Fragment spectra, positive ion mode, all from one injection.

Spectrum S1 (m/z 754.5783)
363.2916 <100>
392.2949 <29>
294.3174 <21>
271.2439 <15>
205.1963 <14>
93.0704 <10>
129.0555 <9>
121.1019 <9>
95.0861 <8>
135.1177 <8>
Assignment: Composition C43H81NO7P+; not identified further. Likely class: Glycerophospholipids. Retention 1377 s.
Annotated peaks: 93.0704 = C7H9+ | 95.0861 = C7H11+ | 121.1019 = C9H13+ | 129.0555 = C6H9O3+ | 135.1177 = C10H15+ | 205.1963 = C15H25+ | 271.2439 = C20H31+ | 294.3174 = C20H40N+ | 363.2916 = C23H39O3+ | 392.2949 = C20H43NO4P+

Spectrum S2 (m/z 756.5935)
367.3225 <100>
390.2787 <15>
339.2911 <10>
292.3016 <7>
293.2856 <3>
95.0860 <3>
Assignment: Composition C43H83NO7P+; not identified further. Likely class: Glycerophospholipids. Retention 1387 s.
Annotated peaks: 292.3016 = C20H38N+ | 339.2911 = C21H39O3+ | 367.3225 = C23H43O3+ | 390.2787 = C20H41NO4P+

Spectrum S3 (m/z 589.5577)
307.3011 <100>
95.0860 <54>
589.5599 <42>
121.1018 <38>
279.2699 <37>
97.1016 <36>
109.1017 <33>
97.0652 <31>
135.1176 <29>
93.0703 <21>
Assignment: Composition C39H73O3+; not identified further. Retention 1390 s.
Annotated peaks: 93.0703 = C7H9+ | 95.0860 = C7H11+ | 97.0652 = C6H9O+ | 97.1016 = C7H13+ | 109.1017 = C8H13+ | 121.1018 = C9H13+ | 135.1176 = C10H15+ | 279.2699 = C19H35O+ | 307.3011 = C21H39O+ | 589.5599 = C39H73O3+ precursor

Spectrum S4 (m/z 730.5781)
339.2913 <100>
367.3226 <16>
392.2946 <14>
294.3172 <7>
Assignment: Composition C41H81NO7P+; not identified further. Likely class: Glycerophospholipids. Retention 1393 s.
Annotated peaks: 294.3172 = C20H40N+ | 339.2913 = C21H39O3+ | 367.3226 = C23H43O3+ | 392.2946 = C20H43NO4P+

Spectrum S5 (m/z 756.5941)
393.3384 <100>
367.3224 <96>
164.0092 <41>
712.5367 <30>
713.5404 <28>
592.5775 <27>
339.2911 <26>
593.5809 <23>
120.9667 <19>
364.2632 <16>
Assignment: Composition C43H83NO7P+; not identified further. Retention 1397 s.
Annotated peaks: 339.2911 = C21H39O3+ | 364.2632 = C18H39NO4P+ | 367.3224 = C23H43O3+ | 393.3384 = C25H45O3+ | 713.5404 = C40H76NO7P+•

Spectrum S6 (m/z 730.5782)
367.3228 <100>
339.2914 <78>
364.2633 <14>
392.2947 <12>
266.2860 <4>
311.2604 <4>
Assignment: Composition C41H81NO7P+; not identified further. Retention 1403 s.
Annotated peaks: 266.2860 = C18H36N+ | 339.2914 = C21H39O3+ | 364.2633 = C18H39NO4P+ | 367.3228 = C23H43O3+ | 392.2947 = C20H43NO4P+

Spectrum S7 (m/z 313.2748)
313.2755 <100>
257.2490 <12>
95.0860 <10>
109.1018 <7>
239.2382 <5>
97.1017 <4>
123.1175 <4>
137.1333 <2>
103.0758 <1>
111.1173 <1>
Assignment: Composition C19H37O3+; not identified further. Likely class: Glycerolipids. Retention 1405 s.
Annotated peaks: 95.0860 = C7H11+ | 97.1017 = C7H13+ | 103.0758 = C5H11O2+ | 109.1018 = C8H13+ | 111.1173 = C8H15+ | 123.1175 = C9H15+ | 137.1333 = C10H17+ | 239.2382 = C16H31O+ loss of C3H6O2 | 257.2490 = C16H33O2+ loss of C3H4O | 313.2755 = C19H37O3+ precursor

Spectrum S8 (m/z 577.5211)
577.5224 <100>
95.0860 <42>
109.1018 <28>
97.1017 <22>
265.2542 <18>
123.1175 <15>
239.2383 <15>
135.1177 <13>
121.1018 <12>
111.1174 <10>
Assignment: Composition C37H69O4+; not identified further. Likely class: Glycerolipids. Retention 1406 s.
Annotated peaks: 95.0860 = C7H11+ | 97.1017 = C7H13+ | 109.1018 = C8H13+ | 111.1174 = C8H15+ | 121.1018 = C9H13+ | 123.1175 = C9H15+ | 135.1177 = C10H15+ | 239.2383 = C16H31O+ | 265.2542 = C18H33O+ | 577.5224 = C37H69O4+ precursor

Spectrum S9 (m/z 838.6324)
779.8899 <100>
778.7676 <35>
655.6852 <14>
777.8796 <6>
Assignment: Unknown. Retention 1407 s.

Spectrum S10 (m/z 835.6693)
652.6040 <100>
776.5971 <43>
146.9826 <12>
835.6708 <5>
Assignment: [M+Na]+ of SM 42:2;O2, C47H93N2O6P. Retention 1410 s.
Annotated peaks: 146.9826 = C2H5NaO4P+ | 776.5971 = C44H84NNaO6P+ loss of C3H9N | 835.6708 = C47H93N2NaO6P+ precursor

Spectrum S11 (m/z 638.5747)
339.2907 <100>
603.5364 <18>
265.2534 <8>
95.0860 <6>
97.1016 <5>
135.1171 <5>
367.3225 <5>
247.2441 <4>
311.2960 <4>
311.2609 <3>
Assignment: diacylglycerol; DG 18:1_18:1; C39H72O5; [M+NH4]+. Retention 1412 s.
Annotated peaks: 95.0860 = C7H11+ | 97.1016 = C7H13+ | 135.1171 = C10H15+ | 265.2534 = C18H33O+ | 339.2907 = C21H39O3+ | 367.3225 = C23H43O3+ | 603.5364 = C39H71O4+ loss of H2O + NH3

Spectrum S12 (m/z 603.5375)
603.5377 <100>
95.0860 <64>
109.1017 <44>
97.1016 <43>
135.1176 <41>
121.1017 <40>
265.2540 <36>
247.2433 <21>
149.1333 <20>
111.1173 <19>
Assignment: Composition C39H71O4+; not identified further. Retention 1415 s.
Annotated peaks: 95.0860 = C7H11+ | 97.1016 = C7H13+ | 109.1017 = C8H13+ | 111.1173 = C8H15+ | 121.1017 = C9H13+ | 135.1176 = C10H15+ | 149.1333 = C11H17+ | 247.2433 = C18H31+ | 265.2540 = C18H33O+ | 603.5377 = C39H71O4+ precursor

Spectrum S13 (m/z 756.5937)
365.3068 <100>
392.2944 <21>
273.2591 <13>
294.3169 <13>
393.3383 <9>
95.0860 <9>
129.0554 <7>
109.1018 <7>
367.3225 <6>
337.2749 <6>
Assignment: Composition C43H83NO7P+; not identified further. Likely class: Glycerophospholipids. Retention 1416 s.
Annotated peaks: 95.0860 = C7H11+ | 109.1018 = C8H13+ | 129.0554 = C6H9O3+ | 273.2591 = C20H33+ | 294.3169 = C20H40N+ | 337.2749 = C21H37O3+ | 365.3068 = C23H41O3+ | 367.3225 = C23H43O3+ | 392.2944 = C20H43NO4P+ | 393.3383 = C25H45O3+

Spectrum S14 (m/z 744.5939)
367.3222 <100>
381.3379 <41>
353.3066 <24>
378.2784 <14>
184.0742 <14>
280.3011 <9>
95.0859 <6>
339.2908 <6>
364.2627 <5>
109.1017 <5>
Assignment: C42H83NO7P+; most likely C42H82NO7P as [M+H]+. No structure assigned. Likely class: Glycerophospholipids. Retention 1418 s.
Annotated peaks: 95.0859 = C7H11+ | 109.1017 = C8H13+ | 184.0742 = C5H15NO4P+ | 280.3011 = C19H38N+ | 339.2908 = C21H39O3+ | 353.3066 = C22H41O3+ | 364.2627 = C18H39NO4P+ | 367.3222 = C23H43O3+ | 378.2784 = C19H41NO4P+ | 381.3379 = C24H45O3+

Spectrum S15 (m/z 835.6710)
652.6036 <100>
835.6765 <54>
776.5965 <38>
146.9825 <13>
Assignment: [M+Na]+ of SM 42:2;O2, C47H93N2O6P. Retention 1420 s.
Annotated peaks: 146.9825 = C2H5NaO4P+ | 652.6036 = C42H79NNaO2+ | 776.5965 = C44H84NNaO6P+ loss of C3H9N | 835.6765 = C47H93N2NaO6P+ precursor

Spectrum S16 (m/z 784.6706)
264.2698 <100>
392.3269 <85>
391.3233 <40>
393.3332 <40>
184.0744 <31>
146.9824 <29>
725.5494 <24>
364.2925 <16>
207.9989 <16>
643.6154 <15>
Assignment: hexosylceramide; HexCer 18:1;O2/22:0; C46H89NO8; [M+H]+. Retention 1421 s.
Annotated peaks: 264.2698 = C18H34N+ | 391.3233 = C25H43O3+

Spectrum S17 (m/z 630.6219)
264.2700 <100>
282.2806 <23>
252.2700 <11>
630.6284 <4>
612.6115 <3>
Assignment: Composition C42H80NO2+; not identified further. Likely class: Sphingolipids. Retention 1422 s.
Annotated peaks: 252.2700 = C17H34N+ | 264.2700 = C18H34N+ | 282.2806 = C18H36NO+ | 630.6284 = C42H80NO2+ precursor

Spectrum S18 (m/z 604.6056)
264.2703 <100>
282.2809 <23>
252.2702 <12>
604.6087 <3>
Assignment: ceramide; Cer 18:1;O2/22:0; C40H79NO3; [M+H-H2O]+. Retention 1423 s.
Annotated peaks: 252.2702 = C17H34N+ | 264.2703 = C18H34N+ | 282.2809 = C18H36NO+ | 604.6087 = C40H78NO2+ precursor

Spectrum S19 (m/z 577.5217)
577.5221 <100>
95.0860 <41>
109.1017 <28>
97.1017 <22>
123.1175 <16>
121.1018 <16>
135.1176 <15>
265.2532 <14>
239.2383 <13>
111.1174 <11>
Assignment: Composition C37H69O4+; not identified further. Likely class: Glycerolipids. Retention 1431 s.
Annotated peaks: 95.0860 = C7H11+ | 97.1017 = C7H13+ | 109.1017 = C8H13+ | 111.1174 = C8H15+ | 121.1018 = C9H13+ | 123.1175 = C9H15+ | 135.1176 = C10H15+ | 239.2383 = C16H31O+ | 265.2532 = C18H33O+ | 577.5221 = C37H69O4+ precursor

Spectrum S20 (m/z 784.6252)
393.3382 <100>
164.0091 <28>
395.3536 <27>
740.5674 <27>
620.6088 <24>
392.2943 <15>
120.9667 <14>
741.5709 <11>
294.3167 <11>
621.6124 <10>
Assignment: C45H87NO7P+; most likely C45H86NO7P as [M+H]+. No structure assigned. Likely class: Glycerophospholipids. Retention 1455 s.
Annotated peaks: 294.3167 = C20H40N+ | 392.2943 = C20H43NO4P+ | 393.3382 = C25H45O3+ | 395.3536 = C25H47O3+

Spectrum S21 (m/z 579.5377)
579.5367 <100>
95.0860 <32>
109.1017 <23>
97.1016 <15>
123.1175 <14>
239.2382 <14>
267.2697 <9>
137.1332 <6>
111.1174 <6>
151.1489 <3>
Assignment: Composition C37H71O4+; not identified further. Likely class: Glycerolipids. Retention 1461 s.
Annotated peaks: 95.0860 = C7H11+ | 97.1016 = C7H13+ | 109.1017 = C8H13+ | 111.1174 = C8H15+ | 123.1175 = C9H15+ | 137.1332 = C10H17+ | 151.1489 = C11H19+ | 239.2382 = C16H31O+ | 267.2697 = C18H35O+ | 579.5367 = C37H71O4+ precursor

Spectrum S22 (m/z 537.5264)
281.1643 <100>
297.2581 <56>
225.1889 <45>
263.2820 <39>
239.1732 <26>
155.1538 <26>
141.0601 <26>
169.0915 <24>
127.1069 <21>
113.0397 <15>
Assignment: Unassigned. Retention 1462 s.

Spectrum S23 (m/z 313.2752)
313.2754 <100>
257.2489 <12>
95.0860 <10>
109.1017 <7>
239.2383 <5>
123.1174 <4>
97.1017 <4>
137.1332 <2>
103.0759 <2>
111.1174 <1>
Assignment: Composition C19H37O3+; not identified further. Likely class: Glycerolipids. Retention 1464 s.
Annotated peaks: 95.0860 = C7H11+ | 97.1017 = C7H13+ | 103.0759 = C5H11O2+ | 109.1017 = C8H13+ | 111.1174 = C8H15+ | 123.1174 = C9H15+ | 137.1332 = C10H17+ | 239.2383 = C16H31O+ loss of C3H6O2 | 257.2489 = C16H33O2+ loss of C3H4O | 313.2754 = C19H37O3+ precursor

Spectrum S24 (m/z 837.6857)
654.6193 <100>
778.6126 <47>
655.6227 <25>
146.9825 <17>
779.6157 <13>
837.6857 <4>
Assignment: C47H95N2NaO6P+; most likely C47H95N2O6P as [M+Na]+. No structure assigned. Retention 1466 s.
Annotated peaks: 146.9825 = C2H5NaO4P+ | 654.6193 = C42H81NNaO2+ | 778.6126 = C44H86NNaO6P+ loss of C3H9N | 837.6857 = C47H95N2NaO6P+ precursor

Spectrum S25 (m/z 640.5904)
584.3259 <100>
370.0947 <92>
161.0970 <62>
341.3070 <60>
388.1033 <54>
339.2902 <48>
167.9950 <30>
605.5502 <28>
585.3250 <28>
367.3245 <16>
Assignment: Head-group and chain ions give diacylglycerol: DG 18:0_18:1, C39H74O5, [M+NH4]+. Chain lengths come from the fragments; sn-positions and double-bond positions are open. Retention 1467 s.
Annotated peaks: 161.0970 = C11H13O+ | 339.2902 = C21H39O3+ | 341.3070 = C21H41O3+

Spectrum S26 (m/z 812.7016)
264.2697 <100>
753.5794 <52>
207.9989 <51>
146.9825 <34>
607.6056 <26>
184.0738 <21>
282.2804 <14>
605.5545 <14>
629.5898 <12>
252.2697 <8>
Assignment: Fragments are those of a hexosylceramide. Mass fits HexCer 18:1;O2/24:0, C48H93NO8, as [M+H]+. Retention 1474 s.
Annotated peaks: 252.2697 = C17H34N+ | 264.2697 = C18H34N+ | 282.2804 = C18H36NO+ | 605.5545 = C39H73O4+ | 607.6056 = C40H79O3+

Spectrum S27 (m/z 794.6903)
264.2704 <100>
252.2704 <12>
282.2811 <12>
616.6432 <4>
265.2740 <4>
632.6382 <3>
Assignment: C48H92NO7+; most likely C48H93NO8 as [M+H-H2O]+. No structure assigned. Likely class: Sphingolipids. Retention 1475 s.
Annotated peaks: 252.2704 = C17H34N+ | 264.2704 = C18H34N+ | 282.2811 = C18H36NO+ | 616.6432 = C42H82NO+

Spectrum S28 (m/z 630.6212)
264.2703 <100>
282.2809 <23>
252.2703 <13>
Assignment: C42H80NO2+; most likely C42H81NO3 as [M+H-H2O]+. No structure assigned. Likely class: Sphingolipids. Retention 1476 s.
Annotated peaks: 252.2703 = C17H34N+ | 264.2703 = C18H34N+ | 282.2809 = C18H36NO+

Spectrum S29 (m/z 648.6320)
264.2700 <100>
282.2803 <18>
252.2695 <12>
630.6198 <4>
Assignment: Cer 18:1;O2/24:1, C42H81NO3, [M+H]+; ceramide by its class-specific fragments. Retention 1477 s.
Annotated peaks: 252.2695 = C17H34N+ | 264.2700 = C18H34N+ | 282.2803 = C18H36NO+ | 630.6198 = C42H80NO2+ loss of H2O

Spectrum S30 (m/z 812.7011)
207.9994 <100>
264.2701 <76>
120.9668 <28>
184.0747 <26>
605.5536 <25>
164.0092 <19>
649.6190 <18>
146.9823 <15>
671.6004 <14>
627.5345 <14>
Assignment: hexosylceramide; HexCer 18:1;O2/24:0; C48H93NO8; [M+H]+. Retention 1483 s.
Annotated peaks: 264.2701 = C18H34N+ | 605.5536 = C39H73O4+ | 649.6190 = C45H79NO+•

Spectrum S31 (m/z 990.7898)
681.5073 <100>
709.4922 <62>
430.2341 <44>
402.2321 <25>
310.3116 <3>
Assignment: No annotation. Retention 1490 s.

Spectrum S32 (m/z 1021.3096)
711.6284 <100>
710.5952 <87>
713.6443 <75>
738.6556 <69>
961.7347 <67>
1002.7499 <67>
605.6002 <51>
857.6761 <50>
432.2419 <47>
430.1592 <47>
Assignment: Unknown. Retention 1494 s.

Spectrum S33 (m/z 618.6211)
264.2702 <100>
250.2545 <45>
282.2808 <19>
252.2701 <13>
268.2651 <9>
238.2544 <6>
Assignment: ceramide; Cer 41:1;O2; C41H81NO3; [M+H-H2O]+. Retention 1507 s.
Annotated peaks: 238.2544 = C16H32N+ | 250.2545 = C17H32N+ | 252.2701 = C17H34N+ | 264.2702 = C18H34N+ | 268.2651 = C17H34NO+ | 282.2808 = C18H36NO+

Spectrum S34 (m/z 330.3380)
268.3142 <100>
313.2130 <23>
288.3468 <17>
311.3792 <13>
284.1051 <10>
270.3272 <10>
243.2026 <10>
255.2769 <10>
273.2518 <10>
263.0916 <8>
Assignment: Composition C20H44NO2+; not identified further. Retention 1510 s.
Chance of each structure for C20H40O2 [M+NH4]+: 0.30 eicosanoate, CCCCCCCCCCCCCCCCCCCC(=O)O | 0.07 ethyl stearate, CCCCCCCCCCCCCCCCCC(=O)OCC | 0.04 Decyl decanoate, CCCCCCCCCCOC(=O)CCCCCCCCC | 0.59 something else

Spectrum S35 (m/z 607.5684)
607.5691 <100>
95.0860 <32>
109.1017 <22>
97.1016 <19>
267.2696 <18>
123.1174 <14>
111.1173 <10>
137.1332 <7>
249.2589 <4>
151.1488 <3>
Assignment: Composition C39H75O4+; not identified further. Retention 1513 s.
Annotated peaks: 95.0860 = C7H11+ | 97.1016 = C7H13+ | 109.1017 = C8H13+ | 111.1173 = C8H15+ | 123.1174 = C9H15+ | 137.1332 = C10H17+ | 151.1488 = C11H19+ | 249.2589 = C18H33+ | 267.2696 = C18H35O+ | 607.5691 = C39H75O4+ precursor

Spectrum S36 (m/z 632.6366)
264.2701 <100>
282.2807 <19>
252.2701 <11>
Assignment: Lipid: Cer 18:1;O2/24:0 (C42H83NO3, [M+H-H2O]+). Retention 1538 s.
Annotated peaks: 252.2701 = C17H34N+ | 264.2701 = C18H34N+ | 282.2807 = C18H36NO+

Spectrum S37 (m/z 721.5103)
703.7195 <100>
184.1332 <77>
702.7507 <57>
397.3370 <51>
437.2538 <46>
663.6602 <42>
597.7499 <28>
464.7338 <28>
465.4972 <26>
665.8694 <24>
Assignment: Unknown. Retention 1553 s.

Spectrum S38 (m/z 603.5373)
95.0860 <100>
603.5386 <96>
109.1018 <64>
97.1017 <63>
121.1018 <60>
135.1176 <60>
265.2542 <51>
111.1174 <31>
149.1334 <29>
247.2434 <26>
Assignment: Composition C39H71O4+; not identified further. Likely class: Glycerolipids. Retention 1556 s.
Annotated peaks: 95.0860 = C7H11+ | 97.1017 = C7H13+ | 109.1018 = C8H13+ | 111.1174 = C8H15+ | 121.1018 = C9H13+ | 135.1176 = C10H15+ | 149.1334 = C11H17+ | 247.2434 = C18H31+ | 265.2542 = C18H33O+ | 603.5386 = C39H71O4+ precursor

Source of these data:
Sample origin: Homo sapiens
MS platform: LTQ Orbitrap Velos
Run details: material: cells; time: 48 h; strain: HEK293T
Data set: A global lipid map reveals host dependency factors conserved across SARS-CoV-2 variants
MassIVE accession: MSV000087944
